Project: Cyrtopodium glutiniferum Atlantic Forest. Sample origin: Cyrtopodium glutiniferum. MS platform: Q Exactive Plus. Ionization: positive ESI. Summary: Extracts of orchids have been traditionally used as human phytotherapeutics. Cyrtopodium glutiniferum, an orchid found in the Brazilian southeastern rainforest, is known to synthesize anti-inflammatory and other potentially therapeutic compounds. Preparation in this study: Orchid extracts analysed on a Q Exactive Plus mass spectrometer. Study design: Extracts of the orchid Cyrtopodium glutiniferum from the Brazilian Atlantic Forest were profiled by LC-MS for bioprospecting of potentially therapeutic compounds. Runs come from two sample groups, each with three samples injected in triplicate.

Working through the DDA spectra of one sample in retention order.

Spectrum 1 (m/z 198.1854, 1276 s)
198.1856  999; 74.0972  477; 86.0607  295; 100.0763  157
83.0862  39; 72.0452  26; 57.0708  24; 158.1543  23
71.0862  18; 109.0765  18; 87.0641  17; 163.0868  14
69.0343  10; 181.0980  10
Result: Ion formula C12H24NO+; adduct and structure open. Estimated probability 0.94.
Annotated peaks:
  57.0708 C4H9+
  72.0452 C3H6NO+
  74.0972 C4H12N+
  83.0862 C6H11+
  86.0607 C4H8NO+
  100.0763 C5H10NO+ (loss of C7H14)
  158.1543 C9H20NO+ (loss of C3H4)
  198.1856 C12H24NO+ (precursor)

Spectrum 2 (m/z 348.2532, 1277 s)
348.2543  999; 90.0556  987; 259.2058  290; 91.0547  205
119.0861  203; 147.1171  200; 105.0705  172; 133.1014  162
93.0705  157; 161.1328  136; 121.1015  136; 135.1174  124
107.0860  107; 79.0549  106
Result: Ion formula C21H34NO3+; adduct and structure open. Estimated probability 1.00.
Annotated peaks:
  79.0549 C6H7+
  90.0556 C3H8NO2+
  91.0547 C7H7+
  93.0705 C7H9+
  105.0705 C8H9+
  107.0860 C8H11+
  119.0861 C9H11+
  121.1015 C9H13+
  133.1014 C10H13+
  135.1174 C10H15+
  147.1171 C11H15+
  161.1328 C12H17+
  259.2058 C18H27O+ (loss of C3H7NO2)
  348.2543 C21H34NO3+ (precursor)

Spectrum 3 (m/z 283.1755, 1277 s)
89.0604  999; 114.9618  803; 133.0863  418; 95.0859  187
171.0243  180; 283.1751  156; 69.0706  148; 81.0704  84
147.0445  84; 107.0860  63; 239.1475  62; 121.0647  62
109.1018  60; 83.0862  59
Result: [M+H]+ of C12H26O7: Hexaethylene glycol, OCCOCCOCCOCCOCCOCCO. Estimated probability 0.93.
Annotated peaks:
  69.0706 C5H9+
  81.0704 C6H9+
  83.0862 C6H11+
  89.0604 C4H9O2+ (piece *CCOCCO)
  95.0859 C7H11+
  107.0860 C8H11+
  109.1018 C8H13+
  121.0647 C8H9O+
  133.0863 C6H13O3+ (piece *CCOCCOCCO)
  283.1751 C12H27O7+ (precursor)
Structure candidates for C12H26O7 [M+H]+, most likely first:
  Hexaethylene glycol, OCCOCCOCCOCCOCCOCCO 93%
  none of these 7%

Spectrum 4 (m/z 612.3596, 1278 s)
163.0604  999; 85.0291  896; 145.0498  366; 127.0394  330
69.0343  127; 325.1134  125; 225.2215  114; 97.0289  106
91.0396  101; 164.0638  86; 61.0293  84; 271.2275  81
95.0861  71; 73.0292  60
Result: Ion C28H54NO13+, likely [M+NH4]+ of C28H50O13; structure open. Class: Fatty Acyls. Estimated probability 0.96.
Annotated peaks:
  61.0293 C2H5O2+
  69.0343 C4H5O+
  73.0292 C3H5O2+
  85.0291 C4H5O2+
  91.0396 C3H7O3+
  95.0861 C7H11+
  97.0289 C5H5O2+
  127.0394 C6H7O3+
  145.0498 C6H9O4+
  163.0604 C6H11O5+
  225.2215 C15H29O+
  271.2275 C16H31O3+
  325.1134 C12H21O10+

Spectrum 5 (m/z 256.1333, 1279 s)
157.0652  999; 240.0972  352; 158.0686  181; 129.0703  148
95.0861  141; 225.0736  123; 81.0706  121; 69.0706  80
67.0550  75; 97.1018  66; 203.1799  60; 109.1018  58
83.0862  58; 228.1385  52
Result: Ion formula C16H18NO2+; adduct and structure open. Estimated probability 0.98.
Annotated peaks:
  67.0550 C5H7+
  69.0706 C5H9+
  81.0706 C6H9+
  83.0862 C6H11+
  95.0861 C7H11+
  97.1018 C7H13+
  109.1018 C8H13+
  129.0703 C10H9+
  157.0652 C11H9O+ (loss of C5H9NO)
  228.1385 C15H18NO+ (loss of CO)

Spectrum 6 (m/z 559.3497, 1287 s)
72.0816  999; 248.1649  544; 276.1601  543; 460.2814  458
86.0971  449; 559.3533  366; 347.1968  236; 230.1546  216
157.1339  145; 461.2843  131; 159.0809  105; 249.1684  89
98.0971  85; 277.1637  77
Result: Ion C30H47N4O6+, likely [M+H]+ of C30H46N4O6; structure open. Estimated probability 0.98.
Annotated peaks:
  72.0816 C4H10N+
  86.0971 C5H12N+
  98.0971 C6H12N+
  157.1339 C8H17N2O+
  159.0809 C11H11O+
  230.1546 C15H20NO+
  248.1649 C15H22NO2+
  276.1601 C16H22NO3+
  460.2814 C25H38N3O5+ (loss of C5H9NO)
  559.3533 C30H47N4O6+ (precursor)

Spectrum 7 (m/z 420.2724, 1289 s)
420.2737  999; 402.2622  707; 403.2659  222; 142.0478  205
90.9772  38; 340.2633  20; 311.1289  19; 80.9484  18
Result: Ion C22H39NNaO5+, likely [M+Na]+ of C22H39NO5; structure open. Estimated probability 0.98.
Annotated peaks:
  142.0478 C4H9NNaO3+
  402.2622 C22H37NNaO4+ (loss of H2O)
  420.2737 C22H39NNaO5+ (precursor)

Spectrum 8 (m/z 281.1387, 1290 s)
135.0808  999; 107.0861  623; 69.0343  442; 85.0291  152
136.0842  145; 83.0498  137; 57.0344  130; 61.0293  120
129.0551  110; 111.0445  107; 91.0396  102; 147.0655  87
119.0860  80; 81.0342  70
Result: Ion formula C15H21O5+; adduct and structure open. Estimated probability 1.00.
Annotated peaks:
  57.0344 C3H5O+
  61.0293 C2H5O2+
  69.0343 C4H5O+
  81.0342 C5H5O+
  83.0498 C5H7O+
  85.0291 C4H5O2+
  91.0396 C3H7O3+
  107.0861 C8H11+
  111.0445 C6H7O2+
  119.0860 C9H11+
  129.0551 C6H9O3+
  135.0808 C9H11O+
  147.0655 C6H11O4+
Structure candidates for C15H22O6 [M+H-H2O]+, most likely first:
  Cc1ccc(C2OC(CO)C(O)C(C(O)CO)O2)cc1C 27%
  Cc1ccc(C2OCC(O)C(C(O)C(O)CO)O2)cc1C 9%
  Cc1ccc(C2OCC(O)C(C(O)C(O)CO)O2)c(C)c1 7%
  none of these 57%
